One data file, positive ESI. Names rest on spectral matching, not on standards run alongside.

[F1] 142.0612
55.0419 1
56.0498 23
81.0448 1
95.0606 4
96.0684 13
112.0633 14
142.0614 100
C5H7N3O2, seen as [M+H]+. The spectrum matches dimetridazole, Cc1ncc([N+](=O)[O-])n1C (MSI level 2). Compound class: Organoheterocyclic compounds / Azoles. Retention time: 469 s.
Fragment ions: m/z 142.0614 C5H8N3O2+ (precursor); m/z 81.0448 C4H5N2+ (loss of CH3NO2); m/z 56.0498 C3H6N+ (loss of C2H2N2O2)

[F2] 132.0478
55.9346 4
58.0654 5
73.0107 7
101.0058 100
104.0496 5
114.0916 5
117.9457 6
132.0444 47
Composition C5H10NOS+; not identified further. Confidence 1.00. Retention time: 420 s.
Fragment ions: m/z 101.0058 C4H5OS+ (loss of CH5N); m/z 73.0107 C3H5S+ (loss of C2H5NO); m/z 58.0654 C3H8N+ (loss of C2H2OS)

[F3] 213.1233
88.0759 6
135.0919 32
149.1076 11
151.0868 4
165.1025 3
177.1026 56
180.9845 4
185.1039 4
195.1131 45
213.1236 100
Likely formula C10H16N2O3 ([M+H]+, ion C10H17N2O3+). Likely class: Diazines. Confidence 0.98. Retention time: 546 s.
Chance of each structure for C10H16N2O3 [M+H]+: Cc1cnc(C)c(CC(O)C(O)CO)n1 (in silico) 8%; 4-(5,6-dimethylpyrazin-2-yl)butane-1,2,3-triol, Cc1ncc(CC(O)C(O)CO)nc1C 7%; Cc1cnc(CC(O)C(O)CO)c(C)n1 (in silico) 4%; none of these 81%
Fragment ions: m/z 213.1236 C10H17N2O3+ (precursor); m/z 195.1131 C10H15N2O2+ (loss of H2O); m/z 177.1026 C10H13N2O+ (loss of 2 H2O); m/z 165.1025 C9H13N2O+ (loss of CH4O2); m/z 151.0868 C8H11N2O+ (loss of C2H6O2); m/z 149.1076 C9H13N2+ (loss of CH2O2 + H2O); m/z 135.0919 C8H11N2+ (loss of C2H6O3); m/z 88.0759 C4H10NO+

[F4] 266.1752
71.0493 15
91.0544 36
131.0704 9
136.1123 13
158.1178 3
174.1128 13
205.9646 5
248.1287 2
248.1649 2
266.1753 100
Composition C15H24NO3+; not identified further. Confidence 1.00. Retention time: 511 s.
Fragment ions: m/z 266.1753 C15H24NO3+ (precursor); m/z 248.1649 C15H22NO2+ (loss of H2O); m/z 174.1128 C8H16NO3+ (loss of C7H8); m/z 158.1178 C8H16NO2+; m/z 136.1123 C9H14N+; m/z 131.0704 C6H11O3+; m/z 91.0544 C7H7+; m/z 71.0493 C4H7O+

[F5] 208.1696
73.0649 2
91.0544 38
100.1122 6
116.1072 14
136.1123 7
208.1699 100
Composition C13H22NO+; not identified further. Confidence 1.00. Retention time: 435 s.
Chance of each structure for C13H22NO [M]+: C[N+](C)(CCCCO)Cc1ccccc1 (in silico) 14%; CCC(O)C[N+](C)(C)Cc1ccccc1 (in silico) 8%; none of these 78%
Fragment ions: m/z 208.1699 C13H22NO+ (precursor); m/z 136.1123 C9H14N+ (loss of C4H8O); m/z 116.1072 C6H14NO+ (loss of C7H8); m/z 100.1122 C6H14N+; m/z 91.0544 C7H7+; m/z 73.0649 C4H9O+

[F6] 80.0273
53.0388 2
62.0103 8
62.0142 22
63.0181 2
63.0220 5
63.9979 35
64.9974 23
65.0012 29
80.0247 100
No annotation. Retention time: 400 s.

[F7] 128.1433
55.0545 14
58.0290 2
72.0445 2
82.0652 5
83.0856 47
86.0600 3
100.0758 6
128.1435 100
Composition C8H18N+; not identified further. Likely class: Organonitrogen compounds. Confidence 1.00. Retention time: 326 s.
Fragment ions: m/z 128.1435 C8H18N+ (precursor); m/z 83.0856 C6H11+ (loss of C2H7N); m/z 55.0545 C4H7+ (loss of C4H11N)

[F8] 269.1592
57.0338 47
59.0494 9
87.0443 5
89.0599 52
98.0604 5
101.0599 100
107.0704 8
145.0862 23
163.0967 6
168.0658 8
Likely formula C11H24O7 ([M+H]+, ion C11H25O7+). Confidence 0.96. Retention time: 545 s.
Chance of each structure for C11H24O7 [M+H]+: 1,3-bis[2-(2-hydroxyethoxy)ethoxy]propan-2-ol, OCCOCCOCC(O)COCCOCCO 20%; OCCOCCOCC(CO)OCCOCCO (in silico) 4%; none of these 76%
Fragment ions: m/z 163.0967 C7H15O4+; m/z 145.0862 C7H13O3+; m/z 107.0704 C4H11O3+; m/z 101.0599 C5H9O2+; m/z 89.0599 C4H9O2+; m/z 87.0443 C4H7O2+; m/z 59.0494 C3H7O+; m/z 57.0338 C3H5O+

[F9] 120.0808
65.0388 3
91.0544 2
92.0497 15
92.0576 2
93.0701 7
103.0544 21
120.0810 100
Composition C8H10N+; not identified further. Likely class: Organonitrogen compounds. Confidence 1.00. Retention time: 374 s.
Fragment ions: m/z 120.0810 C8H10N+ (precursor); m/z 103.0544 C8H7+ (loss of NH3); m/z 93.0701 C7H9+ (loss of HCN); m/z 92.0497 C6H6N+ (loss of C2H4); m/z 91.0544 C7H7+ (loss of CH3N); m/z 65.0388 C5H5+ (loss of C3H5N)

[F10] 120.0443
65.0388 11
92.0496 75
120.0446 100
Likely formula C7H5NO ([M+H]+, ion C7H6NO+). Confidence 0.98. Retention time: 327 s.
Chance of each structure for C7H5NO [M+H]+: 2-Hydroxybenzonitrile, N#Cc1ccccc1O 48%; 4-Hydroxybenzonitrile, N#Cc1ccc(O)cc1 16%; Anthranil, c1ccc2nocc2c1 4%; none of these 32%
Fragment ions: m/z 120.0446 C7H6NO+ (precursor); m/z 92.0496 C6H6N+ (loss of CO); m/z 65.0388 C5H5+ (loss of C2HNO)

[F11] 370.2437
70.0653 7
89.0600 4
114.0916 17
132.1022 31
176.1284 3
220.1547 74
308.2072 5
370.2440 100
Likely formula C16H35NO8 ([M+H]+, ion C16H36NO8+). Confidence 0.98. Retention time: 553 s.
Chance of each structure for C16H35NO8 [M+H]+: OCCOCCNCCOCCOCCOCCOCCOCCO 19%; OCCOCCOCCOCCNCCOCCOCCOCCO 14%; OCCOCCOCCN(CCOCCO)CCOCCOCCO 12%; OCCOCCOCCOCCN(CCOCCO)CCOCCO (in silico) 3%; none of these 52%
Fragment ions: m/z 370.2440 C16H36NO8+ (precursor); m/z 308.2072 C14H30NO6+ (loss of C2H6O2); m/z 220.1547 C10H22NO4+; m/z 176.1284 C8H18NO3+; m/z 132.1022 C6H14NO2+; m/z 114.0916 C6H12NO+; m/z 89.0600 C4H9O2+; m/z 70.0653 C4H8N+

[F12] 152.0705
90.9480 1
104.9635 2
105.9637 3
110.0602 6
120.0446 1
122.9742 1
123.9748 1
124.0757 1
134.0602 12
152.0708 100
Composition C8H10NO2+; not identified further. Confidence 1.00. Retention time: 534 s.
Chance of each structure for C8H9NO2 [M+H]+: Acetaminophen, CC(=O)Nc1ccc(O)cc1 6%; 2,6,7,8-tetrahydro-1,2-benzoxazin-5-one, O=C1CCCC2=C1C=CNO2 4%; none of these 90%
Fragment ions: m/z 152.0708 C8H10NO2+ (precursor); m/z 134.0602 C8H8NO+ (loss of H2O); m/z 124.0757 C7H10NO+ (loss of CO); m/z 120.0446 C7H6NO+ (loss of CH4O); m/z 110.0602 C6H8NO+ (loss of C2H2O)

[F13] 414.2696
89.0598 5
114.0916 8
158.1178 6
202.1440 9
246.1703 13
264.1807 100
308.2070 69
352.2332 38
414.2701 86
Composition C18H40NO9+; not identified further. Confidence 0.96. Retention time: 532 s.
Fragment ions: m/z 414.2701 C18H40NO9+ (precursor); m/z 352.2332 C16H34NO7+ (loss of C2H6O2); m/z 308.2070 C14H30NO6+; m/z 264.1807 C12H26NO5+; m/z 202.1440 C10H20NO3+; m/z 158.1178 C8H16NO2+; m/z 114.0916 C6H12NO+; m/z 89.0598 C4H9O2+

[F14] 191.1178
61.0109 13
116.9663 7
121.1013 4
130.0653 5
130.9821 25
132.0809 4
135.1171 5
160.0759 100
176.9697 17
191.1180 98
Likely formula C11H14N2O ([M+H]+, ion C11H15N2O+). Confidence 0.91. Retention time: 425 s.
Chance of each structure for C11H14N2O [M+H]+: N-Methylserotonin, CNCCc1c[nH]c2ccc(O)cc12 21%; alline, CN1CCC2(O)c3ccccc3NC12 5%; none of these 74%
Fragment ions: m/z 191.1180 C11H15N2O+ (precursor); m/z 160.0759 C10H10NO+ (loss of CH5N); m/z 135.1171 C10H15+ (loss of CN2O); m/z 132.0809 C9H10N+ (loss of C2H5NO); m/z 130.0653 C9H8N+ (loss of C2H7NO); m/z 121.1013 C9H13+ (loss of C2H2N2O)

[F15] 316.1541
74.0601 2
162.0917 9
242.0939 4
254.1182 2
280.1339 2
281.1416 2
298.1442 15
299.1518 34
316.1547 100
Likely formula C18H21NO4 ([M+H]+, ion C18H22NO4+). Confidence 0.93. Retention time: 518 s.
Chance of each structure for C18H21NO4 [M+H]+: Codeine-N-oxide, COc1ccc2c3c1OC1C(O)C=CC4C(C2)[N+](C)([O-])CCC341 27%; Cc1ccc2c3c1OC1C(=O)CCC4(O)C(C2)[N+](C)([O-])CCC314 17%; none of these 56%
Fragment ions: m/z 316.1547 C18H22NO4+ (precursor); m/z 299.1518 C18H21NO3+•; m/z 298.1442 C18H20NO3+ (loss of H2O); m/z 280.1339 C18H18NO2+ (loss of 2 H2O); m/z 254.1182 C16H16NO2+ (loss of C2H6O2); m/z 242.0939 C15H14O3+•; m/z 162.0917 C10H12NO+; m/z 74.0601 C3H8NO+

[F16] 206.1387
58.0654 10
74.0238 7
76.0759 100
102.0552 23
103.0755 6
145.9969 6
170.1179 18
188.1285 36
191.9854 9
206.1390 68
Level 2: Dexpanthenol | C9H19NO4 | [M+H]+ | CC(C)(CO)C(O)C(=O)NCCCO. Compound class: Lipids and lipid-like molecules > Fatty Acyls. Retention time: 495 s.
Fragment ions: m/z 206.1390 C9H20NO4+ (precursor); m/z 188.1285 C9H18NO3+ (loss of H2O); m/z 170.1179 C9H16NO2+ (loss of 2 H2O); m/z 103.0755 C5H11O2+ (*C(O)C(C)(C)CO); m/z 102.0552 C4H8NO2+ (*C(=O)NCCCO); m/z 76.0759 C3H10NO+; m/z 74.0238 C2H4NO2+; m/z 58.0654 C3H8N+

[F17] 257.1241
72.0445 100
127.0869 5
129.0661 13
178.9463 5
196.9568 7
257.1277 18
Composition C10H17N4O4+; not identified further. Confidence 0.99. Retention time: 557 s.
Fragment ions: m/z 257.1277 C10H17N4O4+ (precursor); m/z 129.0661 C5H9N2O2+; m/z 127.0869 C6H11N2O+; m/z 72.0445 C3H6NO+

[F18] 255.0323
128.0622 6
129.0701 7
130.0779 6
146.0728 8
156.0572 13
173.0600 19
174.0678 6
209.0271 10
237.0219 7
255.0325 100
Composition C11H11O5S+; not identified further. Likely class: Benzene and substituted derivatives. Confidence 0.96. Retention time: 513 s.
Fragment ions: m/z 255.0325 C11H11O5S+ (precursor); m/z 237.0219 C11H9O4S+ (loss of H2O); m/z 209.0271 C10H9O3S+ (loss of CH2O2); m/z 174.0678 C11H10O2+•; m/z 173.0600 C11H9O2+ (loss of H2O3S); m/z 156.0572 C11H8O+•; m/z 146.0728 C10H10O+•; m/z 130.0779 C10H10+•; m/z 129.0701 C10H9+; m/z 128.0622 C10H8+•

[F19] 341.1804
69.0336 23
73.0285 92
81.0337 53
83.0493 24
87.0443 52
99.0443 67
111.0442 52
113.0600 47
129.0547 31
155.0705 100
Likely formula C14H28O9 ([M+H]+, ion C14H29O9+). Confidence 0.92. Retention time: 523 s.
Fragment ions: m/z 155.0705 C8H11O3+; m/z 129.0547 C6H9O3+; m/z 113.0600 C6H9O2+; m/z 111.0442 C6H7O2+; m/z 99.0443 C5H7O2+; m/z 87.0443 C4H7O2+; m/z 83.0493 C5H7O+; m/z 81.0337 C5H5O+; m/z 73.0285 C3H5O2+; m/z 69.0336 C4H5O+

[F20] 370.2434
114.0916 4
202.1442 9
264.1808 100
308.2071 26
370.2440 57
Composition C16H36NO8+; not identified further. Likely class: Benzene and substituted derivatives. Confidence 0.98. Retention time: 356 s.
Fragment ions: m/z 370.2440 C16H36NO8+ (precursor); m/z 308.2071 C14H30NO6+ (loss of C2H6O2); m/z 264.1808 C12H26NO5+; m/z 202.1442 C10H20NO3+; m/z 114.0916 C6H12NO+

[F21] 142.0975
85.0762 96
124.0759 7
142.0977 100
Composition C6H12N3O+; not identified further. May be an in-source fragment. Confidence 1.00. Retention time: 413 s.
Fragment ions: m/z 142.0977 C6H12N3O+ (precursor); m/z 85.0762 C4H9N2+ (loss of C2H3NO)

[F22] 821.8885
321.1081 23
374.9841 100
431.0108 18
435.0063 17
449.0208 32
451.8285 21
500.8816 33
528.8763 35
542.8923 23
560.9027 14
Composition C30H19Br2ClF3N3NaO6S+; not identified further. Confidence 1.00. Retention time: 343 s.

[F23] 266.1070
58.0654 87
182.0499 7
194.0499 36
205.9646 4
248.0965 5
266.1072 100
Likely formula C11H15N5OS ([M+H]+, ion C11H16N5OS+). Confidence 0.75. Retention time: 357 s.
Chance of each structure for C11H15N5OS [M+H]+: CSc1nc(NCC=C(C)CO)c2[nH]cnc2n1 49%; none of these 51%
Fragment ions: m/z 266.1072 C11H16N5OS+ (precursor); m/z 248.0965 C11H14N5S+ (loss of H2O); m/z 194.0499 C7H8N5S+ (loss of C4H8O); m/z 182.0499 C6H8N5S+ (loss of C5H8O); m/z 58.0654 C3H8N+

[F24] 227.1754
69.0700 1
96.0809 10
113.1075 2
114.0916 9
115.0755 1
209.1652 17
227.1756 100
Composition C12H23N2O2+; not identified further. Confidence 0.99. Retention time: 543 s.
Fragment ions: m/z 227.1756 C12H23N2O2+ (precursor); m/z 209.1652 C12H21N2O+ (loss of H2O); m/z 115.0755 C6H11O2+; m/z 114.0916 C6H12NO+; m/z 113.1075 C6H13N2+; m/z 96.0809 C6H10N+; m/z 69.0700 C5H9+

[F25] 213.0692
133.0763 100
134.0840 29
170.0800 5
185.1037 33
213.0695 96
Likely formula C9H12N2O2S ([M+H]+, ion C9H13N2O2S+). Confidence 0.93. Retention time: 365 s.
Fragment ions: m/z 213.0695 C9H13N2O2S+ (precursor); m/z 134.0840 C8H10N2+•; m/z 133.0763 C8H9N2+ (loss of CH4O2S)

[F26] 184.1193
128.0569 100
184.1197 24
Likely formula C7H13N5O ([M+H]+, ion C7H14N5O+). Confidence 0.99. Retention time: 542 s.
Chance of each structure for C7H13N5O [M+H]+: Terbutylazine-desethyl-2-hydroxy, CC(C)(C)Nc1nc(N)nc(O)n1 30%; none of these 70%

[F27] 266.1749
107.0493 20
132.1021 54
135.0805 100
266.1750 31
Composition C15H24NO3+; not identified further. Confidence 1.00. Retention time: 544 s.
Fragment ions: m/z 266.1750 C15H24NO3+ (precursor); m/z 135.0805 C9H11O+; m/z 132.1021 C6H14NO2+; m/z 107.0493 C7H7O+

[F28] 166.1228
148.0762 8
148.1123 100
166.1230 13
Composition C10H16NO+; not identified further. Confidence 1.00. Retention time: 560 s.
Fragment ions: m/z 166.1230 C10H16NO+ (precursor); m/z 148.1123 C10H14N+ (loss of H2O)

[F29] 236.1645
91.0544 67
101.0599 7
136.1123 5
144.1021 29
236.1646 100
Likely formula C14H22NO2 ([M]+, ion C14H22NO2+). Confidence 0.72. Retention time: 558 s.
Chance of each structure for C14H22NO2 [M]+: C[N+](C)(CCCCC(=O)O)Cc1ccccc1 (in silico) 17%; none of these 83%
Fragment ions: m/z 236.1646 C14H22NO2+ (precursor); m/z 144.1021 C7H14NO2+ (loss of C7H8); m/z 136.1123 C9H14N+; m/z 101.0599 C5H9O2+; m/z 91.0544 C7H7+

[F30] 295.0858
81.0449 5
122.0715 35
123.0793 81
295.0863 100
Tentative composition C12H15N4O3S+. Confidence 0.72. Retention time: 367 s.
Chance of each structure for C12H14N4O3S [M+H]+: Cc1ncc(Cn2c(C)c(CC(=O)O)sc2=O)c(N)n1 (in silico) 13%; none of these 87%
Fragment ions: m/z 295.0863 C12H15N4O3S+ (precursor); m/z 123.0793 C6H9N3+•; m/z 122.0715 C6H8N3+; m/z 81.0449 C4H5N2+

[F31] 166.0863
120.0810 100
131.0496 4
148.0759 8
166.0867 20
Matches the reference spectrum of Phenylalanine. Formula C9H11NO2, ion [M+H]+, structure NC(Cc1ccccc1)C(=O)O. Class: Organic acids and derivatives > Carboxylic acids and derivatives. Retention time: 374 s.
Fragment ions: m/z 166.0867 C9H12NO2+ (precursor); m/z 131.0496 C9H7O+ (loss of H2O + NH3); m/z 120.0810 C8H10N+ (loss of CH2O2)

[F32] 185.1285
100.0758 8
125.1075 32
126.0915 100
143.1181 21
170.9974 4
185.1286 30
Composition C9H17N2O2+; not identified further. Confidence 1.00. Retention time: 522 s.
Fragment ions: m/z 185.1286 C9H17N2O2+ (precursor); m/z 143.1181 C7H15N2O+ (loss of C2H2O); m/z 126.0915 C7H12NO+ (loss of C2H5NO); m/z 125.1075 C7H13N2+ (loss of C2H4O2); m/z 100.0758 C5H10NO+ (loss of C4H7NO)

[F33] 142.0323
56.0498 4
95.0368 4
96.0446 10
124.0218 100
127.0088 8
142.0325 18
Composition C6H8NOS+; not identified further. Confidence 1.00. Retention time: 484 s.
Fragment ions: m/z 142.0325 C6H8NOS+ (precursor); m/z 124.0218 C6H6NS+ (loss of H2O); m/z 96.0446 C5H6NO+ (loss of CH2S); m/z 56.0498 C3H6N+ (loss of C3H2OS)

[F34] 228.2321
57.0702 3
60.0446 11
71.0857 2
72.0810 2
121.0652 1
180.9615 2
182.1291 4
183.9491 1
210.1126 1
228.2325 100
Likely formula C14H29NO ([M+H]+, ion C14H30NO+). Confidence 0.93. Retention time: 565 s.
Chance of each structure for C14H29NO [M+H]+: N-dodecylacetamide, CCCCCCCCCCCCNC(C)=O 48%; none of these 52%
Fragment ions: m/z 228.2325 C14H30NO+ (precursor); m/z 72.0810 C4H10N+; m/z 71.0857 C5H11+; m/z 60.0446 C2H6NO+; m/z 57.0702 C4H9+

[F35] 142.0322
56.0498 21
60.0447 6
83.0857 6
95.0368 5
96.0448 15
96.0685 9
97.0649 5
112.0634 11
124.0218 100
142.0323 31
Composition C6H8NOS+; not identified further. Confidence 1.00. Retention time: 505 s.
Fragment ions: m/z 142.0323 C6H8NOS+ (precursor); m/z 124.0218 C6H6NS+ (loss of H2O); m/z 96.0448 C5H6NO+ (loss of CH2S); m/z 60.0447 C2H6NO+ (loss of C4H2S); m/z 56.0498 C3H6N+ (loss of C3H2OS)

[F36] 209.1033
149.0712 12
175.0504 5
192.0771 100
Composition C9H13N4O2+; not identified further. Confidence 0.97. Retention time: 509 s.
Fragment ions: m/z 192.0771 C9H10N3O2+ (loss of NH3); m/z 149.0712 C8H9N2O+ (loss of CH4N2O)

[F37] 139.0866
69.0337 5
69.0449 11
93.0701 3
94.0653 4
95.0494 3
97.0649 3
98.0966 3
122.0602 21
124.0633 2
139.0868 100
Likely formula C7H10N2O ([M+H]+, ion C7H11N2O+). Confidence 0.86. Retention time: 330 s.
Fragment ions: m/z 139.0868 C7H11N2O+ (precursor); m/z 122.0602 C7H8NO+ (loss of NH3); m/z 97.0649 C6H9O+ (loss of CH2N2); m/z 95.0494 C6H7O+ (loss of CH4N2); m/z 94.0653 C6H8N+ (loss of CH3NO); m/z 69.0449 C3H5N2+ (loss of C4H6O); m/z 69.0337 C4H5O+ (loss of C3H6N2)

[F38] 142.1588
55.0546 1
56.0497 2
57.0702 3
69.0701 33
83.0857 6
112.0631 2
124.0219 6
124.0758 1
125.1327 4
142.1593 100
Composition C9H20N+; not identified further. Confidence 1.00. Retention time: 532 s.
Fragment ions: m/z 142.1593 C9H20N+ (precursor); m/z 125.1327 C9H17+ (loss of NH3); m/z 83.0857 C6H11+ (loss of C3H9N); m/z 69.0701 C5H9+ (loss of C4H11N); m/z 57.0702 C4H9+ (loss of C5H11N); m/z 56.0497 C3H6N+ (loss of C6H14); m/z 55.0546 C4H7+ (loss of C5H13N)

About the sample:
Instrument: Q Exactive HF
Preparation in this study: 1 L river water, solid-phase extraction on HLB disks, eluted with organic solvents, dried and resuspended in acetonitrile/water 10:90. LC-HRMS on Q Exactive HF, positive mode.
Setting: river, Luxembourg monitoring
Material: river surface water
Method: LC-HRMS Q Exactive HF, positive mode
Extract: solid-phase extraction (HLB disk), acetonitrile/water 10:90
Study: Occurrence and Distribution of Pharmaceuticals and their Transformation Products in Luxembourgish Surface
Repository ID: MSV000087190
